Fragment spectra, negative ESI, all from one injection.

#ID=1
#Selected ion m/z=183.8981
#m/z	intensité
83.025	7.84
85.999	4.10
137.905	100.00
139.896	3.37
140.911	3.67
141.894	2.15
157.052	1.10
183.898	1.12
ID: Not annotated.

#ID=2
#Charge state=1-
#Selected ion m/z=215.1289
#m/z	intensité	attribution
59.013	36.30	C2H3O2- (loss of C9H16O2)
71.050	5.87	C4H7O- (loss of C7H12O3)
79.957	5.80
99.081	1.63
125.873	7.88
135.045	100.00	C8H7O2- (loss of C3H12O2)
197.118	1.77
215.129	17.76	C11H19O4- (precursor)
ID: The ion is C11H19O4-.

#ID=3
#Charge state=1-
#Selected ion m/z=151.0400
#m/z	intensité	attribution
53.985	1.57
70.016	11.60
70.919	3.82
71.005	1.81
73.934	1.49
76.047	1.60
79.056	1.59
93.034	1.62
95.050	1.70
107.050	46.12	C7H7O- (loss of CO2)
108.021	4.75
108.046	1.65
122.037	1.71
123.045	42.72	C7H7O2- (loss of CO)
127.998	1.49
133.029	2.55
136.016	96.00	C7H4O3-•
151.040	100.00	C8H7O3- (precursor)
ID: Likely formula C8H8O3 ([M-H]-, ion C8H7O3-).
Structure candidates for C8H8O3 [M-H]-, most likely first: 2-(oxiran-2-yl)benzene-1,4-diol, Oc1ccc(O)c(C2CO2)c1 7%; Cc1cccc(=O)c(O)c1O 5%; 1,3-dimethyl-7-oxabicyclo[4.1.0]hept-3-ene-2,5-dione, CC1=CC(=O)C2OC2(C)C1=O 4%; 1,6-dimethyl-7-oxabicyclo[4.1.0]hept-3-ene-2,5-dione, CC12OC1(C)C(=O)C=CC2=O 4%; none of these 80%

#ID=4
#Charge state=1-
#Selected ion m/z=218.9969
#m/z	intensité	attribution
79.957	22.22
80.965	3.50
97.029	1.26
124.017	42.31	C6H4O3-•
139.040	100.00	C7H7O3- (loss of SO3)
218.997	37.55	C7H7O6S- (precursor)
ID: Likely formula C7H8O6S ([M-H]-, ion C7H7O6S-). Likely class: Organic sulfuric acids and derivatives.
Structure candidates for C7H8O6S [M-H]-, most likely first: Methylpyrogallol sulfate 2, COc1cccc(OS(=O)(=O)O)c1O 8%; Methylpyrogallol sulfate 1, COc1cccc(O)c1OS(=O)(=O)O 8%; (4-hydroxy-2-methoxyphenyl) hydrogen sulfate, COc1cc(O)ccc1OS(=O)(=O)O 4%; 2-methylpyrogallol sulfate, COc1c(O)cccc1OS(=O)(=O)O 4%; none of these 76%

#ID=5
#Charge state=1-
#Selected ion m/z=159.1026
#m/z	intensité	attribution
59.013	1.03
61.988	4.83
87.045	2.31
101.061	100.00	C5H9O2- (loss of C3H6O)
102.989	15.78
113.097	12.73	C7H13O- (loss of CH2O2)
115.076	25.66	C6H11O2- (loss of C2H4O)
130.983	22.05
141.092	1.93
159.102	8.84	C8H15O3- (precursor)
ID: The ion is C8H15O3-.

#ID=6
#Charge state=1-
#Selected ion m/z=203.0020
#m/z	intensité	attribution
59.013	4.50	C2H3O2- (loss of C5H4O3S)
69.906	1.14
79.957	17.46
80.965	3.05
123.045	100.00	C7H7O2- (loss of SO3)
192.929	1.02
203.002	20.52	C7H7O5S- (precursor)
ID: Likely formula C7H8O5S ([M-H]-, ion C7H7O5S-).

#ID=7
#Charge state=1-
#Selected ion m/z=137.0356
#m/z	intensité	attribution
64.988	3.37
94.030	100.00	C5H4NO- (loss of HNCO)
108.022	4.42
137.035	28.39	C6H5N2O2- (precursor)
ID: Likely formula C6H6N2O2 ([M-H]-, ion C6H5N2O2-).
Structure candidates for C6H6N2O2 [M-H]-, most likely first: Nicotinamide N-oxide, NC(=O)c1ccc[n+]([O-])c1 16%; 3-oxo-2H-pyridine-2-carboxamide, NC(=O)C1N=CC=CC1=O 3%; none of these 81%

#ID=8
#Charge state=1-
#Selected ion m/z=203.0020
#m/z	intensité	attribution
59.013	4.34	C2H3O2- (loss of C5H4O3S)
70.038	2.39
79.957	26.29
80.027	1.22
80.965	4.05	HO3S- (loss of C7H6O2)
105.035	1.97
108.022	6.67
122.037	11.66	C7H6O2-•
123.045	100.00	C7H7O2- (loss of SO3)
203.002	29.71	C7H7O5S- (precursor)
ID: Likely formula C7H8O5S ([M-H]-, ion C7H7O5S-).

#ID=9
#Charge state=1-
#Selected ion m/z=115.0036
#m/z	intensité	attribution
59.013	93.40	C2H3O2- (loss of C2O2)
71.013	100.00	C3H3O2- (loss of CO2)
71.929	9.08
97.931	62.45
99.925	98.85
106.081	10.49
ID: Likely formula C4H4O4 ([M-H]-, ion C4H3O4-).
Structure candidates for C4H4O4 [M-H]-, most likely first: Fumaric acid, O=C(O)C=CC(=O)O 17%; 4-hydroxy-5-methyl-1,3-dioxol-2-one, Cc1oc(=O)oc1O 5%; 3-hydroxy-4-oxobut-2-enoic acid, O=CC(O)=CC(=O)O 4%; none of these 74%

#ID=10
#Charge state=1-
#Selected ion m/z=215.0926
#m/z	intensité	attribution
57.034	13.50	C3H5O- (loss of C7H10O4)
70.094	19.15
71.050	7.70	C4H7O- (loss of C6H8O4)
97.065	17.02	C6H9O- (loss of C4H6O4)
99.009	46.12	C4H3O3- (loss of C6H12O2)
125.097	7.46	C8H13O- (loss of C2H2O4)
125.873	11.49
135.045	13.61	C8H7O2- (loss of C2H8O3)
135.081	8.62	C9H11O- (loss of CH4O4)
153.092	63.23	C9H13O2- (loss of CH2O3)
155.071	5.90	C8H11O3- (loss of C2H4O2)
169.087	5.25	C9H13O3- (loss of CH2O2)
169.123	7.23
171.102	21.31	C9H15O3- (loss of CO2)
171.139	5.34
197.082	37.94	C10H13O4- (loss of H2O)
197.118	7.68
215.093	100.00	C10H15O5- (precursor)
ID: The ion is C10H15O5-.

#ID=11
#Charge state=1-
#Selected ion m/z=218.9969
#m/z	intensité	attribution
69.928	1.74
70.062	1.48
79.957	41.92
80.965	8.00	HO3S- (loss of C7H6O3)
123.009	8.64
124.016	100.00	C6H4O3-•
139.040	32.15	C7H7O3- (loss of SO3)
184.877	2.04
202.887	1.31
203.973	8.61
218.997	26.78	C7H7O6S- (precursor)
ID: Likely formula C7H8O6S ([M-H]-, ion C7H7O6S-).
Structure candidates for C7H8O6S [M-H]-, most likely first: COc1cc(OS(=O)(=O)O)ccc1O (in silico) 13%; (4-hydroxy-2-methoxyphenyl) hydrogen sulfate, COc1cc(O)ccc1OS(=O)(=O)O 9%; 2-methylpyrogallol sulfate, COc1c(O)cccc1OS(=O)(=O)O 6%; none of these 72%

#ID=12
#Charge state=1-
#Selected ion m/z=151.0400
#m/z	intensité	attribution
122.037	5.95
123.045	100.00	C7H7O2- (loss of CO)
136.016	8.46
151.040	40.82	C8H7O3- (precursor)
ID: Likely formula C8H8O3 ([M-H]-, ion C8H7O3-).
Structure candidates for C8H8O3 [M-H]-, most likely first: Orsellinaldehyde, Cc1cc(O)cc(O)c1C=O 30%; 4-hydroxy-3,5-dimethylcyclohexa-3,5-diene-1,2-dione, CC1=CC(=O)C(=O)C(C)=C1O 4%; none of these 66%

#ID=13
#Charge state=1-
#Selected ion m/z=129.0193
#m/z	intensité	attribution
57.034	1.90
70.008	6.85
71.014	15.41	C3H3O2- (loss of C2H2O2)
74.941	1.94
85.029	100.00	C4H5O2- (loss of CO2)
129.019	1.02	C5H5O4- (precursor)
ID: Likely formula C5H6O4 ([M-H]-, ion C5H5O4-).
Structure candidates for C5H6O4 [M-H]-, most likely first: Monomethyl fumarate, COC(=O)C=CC(=O)O 30%; Citraconic acid, CC(=CC(=O)O)C(=O)O 9%; O=C1CCC(C(=O)O)O1 3%; 2-(4-oxooxetan-2-yl)acetic acid, O=C(O)CC1CC(=O)O1 3%; none of these 55%

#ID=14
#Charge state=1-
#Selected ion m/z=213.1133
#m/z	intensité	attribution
57.034	1.33
59.013	1.03
68.960	6.68
74.025	1.21
79.957	5.96
83.050	2.28
97.065	5.83	C6H9O- (loss of C5H8O3)
125.874	1.62
133.066	44.29	C9H9O- (loss of C2H8O3)
133.102	2.95
141.895	1.63
151.113	100.00	C10H15O- (loss of CH2O3)
169.123	17.75	C10H17O2- (loss of CO2)
195.102	6.17	C11H15O3- (loss of H2O)
213.113	60.21	C11H17O4- (precursor)
ID: Likely formula C11H18O4 ([M-H]-, ion C11H17O4-).

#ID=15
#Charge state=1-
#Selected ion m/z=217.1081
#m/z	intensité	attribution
59.013	27.10	C2H3O2- (loss of C8H14O3)
111.081	1.11
113.097	2.25
127.870	4.81
155.108	31.10	C9H15O2- (loss of CH2O3)
157.087	100.00	C8H13O3- (loss of C2H4O2)
158.090	2.96
199.098	5.51	C10H15O4- (loss of H2O)
217.108	25.98	C10H17O5- (precursor)
ID: The ion is C10H17O5-.

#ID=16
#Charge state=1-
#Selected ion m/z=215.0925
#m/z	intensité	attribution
59.013	15.45	C2H3O2- (loss of C8H12O3)
69.034	5.68	C4H5O- (loss of C6H10O4)
81.953	19.80
82.961	4.46
83.050	7.28	C5H7O- (loss of C5H8O4)
92.027	22.07	C6H4O-•
93.035	16.39	C6H5O- (loss of C4H10O4)
113.025	6.66	C5H5O3- (loss of C5H10O2)
125.061	3.81
125.873	4.54
135.045	100.00	C8H7O2- (loss of C2H8O3)
135.082	6.45	C9H11O- (loss of CH4O4)
143.071	8.83	C7H11O3- (loss of C3H4O2)
153.092	19.30	C9H13O2- (loss of CH2O3)
155.072	10.74	C8H11O3- (loss of C2H4O2)
171.102	5.00	C9H15O3- (loss of CO2)
197.082	18.19	C10H13O4- (loss of H2O)
215.092	21.98	C10H15O5- (precursor)
ID: The ion is C10H15O5-.

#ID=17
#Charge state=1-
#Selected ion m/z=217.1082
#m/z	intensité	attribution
59.013	5.42	C2H3O2- (loss of C8H14O3)
68.891	19.79
76.965	0.79
118.095	0.63
127.113	0.75
127.870	8.74
135.027	0.78
137.097	2.39
155.108	47.49	C9H15O2- (loss of CH2O3)
159.032	0.71
171.103	60.01	C9H15O3- (loss of CH2O2)
174.056	1.59
183.049	2.71
199.098	6.95	C10H15O4- (loss of H2O)
217.108	100.00	C10H17O5- (precursor)
ID: The ion is C10H17O5-.

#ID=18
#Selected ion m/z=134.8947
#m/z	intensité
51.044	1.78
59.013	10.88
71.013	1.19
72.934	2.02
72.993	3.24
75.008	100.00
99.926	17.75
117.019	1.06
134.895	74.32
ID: No confident match or formula.

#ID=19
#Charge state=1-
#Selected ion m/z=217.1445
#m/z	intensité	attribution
59.013	1.72
79.957	16.56
80.965	4.19
122.037	4.57
127.870	5.69
137.061	100.00	C8H9O2- (loss of C3H12O2)
199.134	1.09
217.144	18.68	C11H21O4- (precursor)
ID: The ion is C11H21O4-.

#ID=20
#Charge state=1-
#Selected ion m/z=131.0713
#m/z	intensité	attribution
69.034	7.18	C4H5O- (loss of C2H6O2)
69.934	1.79
69.972	13.00
69.978	1.66
85.066	100.00	C5H9O- (loss of CH2O2)
118.966	1.37
131.072	25.76	C6H11O3- (precursor)
ID: The ion is C6H11O3-.

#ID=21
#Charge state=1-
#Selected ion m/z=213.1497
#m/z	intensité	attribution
65.044	1.83
71.050	34.96	C4H7O- (loss of C8H14O2)
83.050	2.65
97.900	1.96
134.007	2.16
141.129	6.62	C9H17O- (loss of C3H4O2)
141.894	2.87
167.145	8.04	C11H19O- (loss of CH2O2)
169.160	86.96	C11H21O- (loss of CO2)
195.139	13.79	C12H19O2- (loss of H2O)
213.150	100.00	C12H21O3- (precursor)
ID: The ion is C12H21O3-.

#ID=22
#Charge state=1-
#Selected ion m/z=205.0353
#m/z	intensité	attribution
57.034	2.14
67.018	5.27	C4H3O- (loss of C3H6O6)
69.913	1.93
73.029	2.84
87.009	46.70	C3H3O3- (loss of C4H6O4)
99.045	3.16
111.009	100.00	C5H3O3- (loss of C2H6O4)
125.025	8.82	C6H5O3- (loss of CH4O4)
125.873	4.86
143.035	10.10	C6H7O4- (loss of CH2O3)
160.842	1.43
205.036	1.53	C7H9O7- (precursor)
ID: Likely formula C7H10O7 ([M-H]-, ion C7H9O7-).

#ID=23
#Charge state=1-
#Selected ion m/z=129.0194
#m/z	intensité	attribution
50.000	5.23
57.034	23.78	C3H5O- (loss of C2O3)
59.013	19.81	C2H3O2- (loss of C3H2O2)
62.064	3.32
63.043	3.44
70.083	24.74
71.013	100.00	C3H3O2- (loss of C2H2O2)
85.029	9.45	C4H5O2- (loss of CO2)
104.010	3.17
111.045	3.94
129.020	4.28	C5H5O4- (precursor)
ID: Likely formula C5H6O4 ([M-H]-, ion C5H5O4-).
Structure candidates for C5H6O4 [M-H]-, most likely first: Monomethyl fumarate, COC(=O)C=CC(=O)O 37%; none of these 63%

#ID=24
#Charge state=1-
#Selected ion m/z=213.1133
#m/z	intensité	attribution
57.034	69.97	C3H5O- (loss of C8H12O3)
59.013	14.34	C2H3O2- (loss of C9H14O2)
69.034	3.30
71.050	100.00	C4H7O- (loss of C7H10O3)
79.957	7.70
83.050	8.48	C5H7O- (loss of C6H10O3)
85.066	9.86	C5H9O- (loss of C6H8O3)
97.066	8.98	C6H9O- (loss of C5H8O3)
111.081	10.49	C7H11O- (loss of C4H6O3)
125.097	4.41	C8H13O- (loss of C3H4O3)
129.056	12.08	C6H9O3- (loss of C5H8O)
134.006	2.01
141.055	2.53
151.113	15.34	C10H15O- (loss of CH2O3)
169.123	48.75	C10H17O2- (loss of CO2)
195.103	35.77	C11H15O3- (loss of H2O)
211.219	2.19
213.113	89.01	C11H17O4- (precursor)
ID: Likely formula C11H18O4 ([M-H]-, ion C11H17O4-).

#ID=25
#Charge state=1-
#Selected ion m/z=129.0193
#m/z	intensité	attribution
70.004	1.15
70.058	1.46
70.076	6.32
70.086	1.55
70.894	1.06
85.029	100.00	C4H5O2- (loss of CO2)
86.033	4.71
101.024	1.45
110.864	3.40
122.008	1.24
ID: Likely formula C5H6O4 ([M-H]-, ion C5H5O4-).
Structure candidates for C5H6O4 [M-H]-, most likely first: Itaconic acid, C=C(CC(=O)O)C(=O)O 38%; O=C1CCC(C(=O)O)O1 7%; 3-hydroxy-4-oxopent-2-enoic acid, CC(=O)C(O)=CC(=O)O 7%; none of these 48%

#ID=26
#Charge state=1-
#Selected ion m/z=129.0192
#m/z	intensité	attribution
61.889	1.85
68.895	65.38
69.984	9.68
69.994	12.29
70.012	4.96
70.091	1.09
72.932	1.95
78.882	2.08
81.924	3.55
84.943	2.20
85.029	100.00	C4H5O2- (loss of CO2)
101.024	20.00	C4H5O3- (loss of CO)
124.165	1.92
125.885	1.91
129.019	12.12	C5H5O4- (precursor)
ID: Likely formula C5H6O4 ([M-H]-, ion C5H5O4-).

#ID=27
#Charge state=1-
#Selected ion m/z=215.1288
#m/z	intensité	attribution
57.034	0.81
61.988	0.85
122.895	2.76
125.097	1.20
125.873	30.42
153.128	68.12	C10H17O- (loss of CH2O3)
154.132	32.20
171.139	1.08
186.898	0.83
197.117	78.32	C11H17O3- (loss of H2O)
198.122	43.77
215.128	100.00	C11H19O4- (precursor)
ID: The ion is C11H19O4-.

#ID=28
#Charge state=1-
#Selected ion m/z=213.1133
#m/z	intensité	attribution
57.034	24.54	C3H5O- (loss of C8H12O3)
59.013	100.00	C2H3O2- (loss of C9H14O2)
60.061	6.44
71.013	9.61	C3H3O2- (loss of C8H14O2)
79.957	24.88
81.953	6.98
83.050	12.90	C5H7O- (loss of C6H10O3)
87.118	5.65
97.066	9.78	C6H9O- (loss of C5H8O3)
119.894	5.28
123.081	6.91	C8H11O- (loss of C3H6O3)
141.092	25.12	C8H13O2- (loss of C3H4O2)
143.071	6.19	C7H11O3- (loss of C4H6O)
195.102	37.21	C11H15O3- (loss of H2O)
213.113	55.27	C11H17O4- (precursor)
ID: Likely formula C11H18O4 ([M-H]-, ion C11H17O4-).
Structure candidates for C11H18O4 [M-H]-, most likely first: CC(=O)CCCCC(=O)CCCC(=O)O (in silico) 15%; none of these 85%

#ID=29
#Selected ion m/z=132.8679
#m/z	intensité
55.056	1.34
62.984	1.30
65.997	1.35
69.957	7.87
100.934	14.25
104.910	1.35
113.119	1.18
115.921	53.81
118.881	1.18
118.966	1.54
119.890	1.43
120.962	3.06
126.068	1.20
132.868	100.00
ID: Unknown.
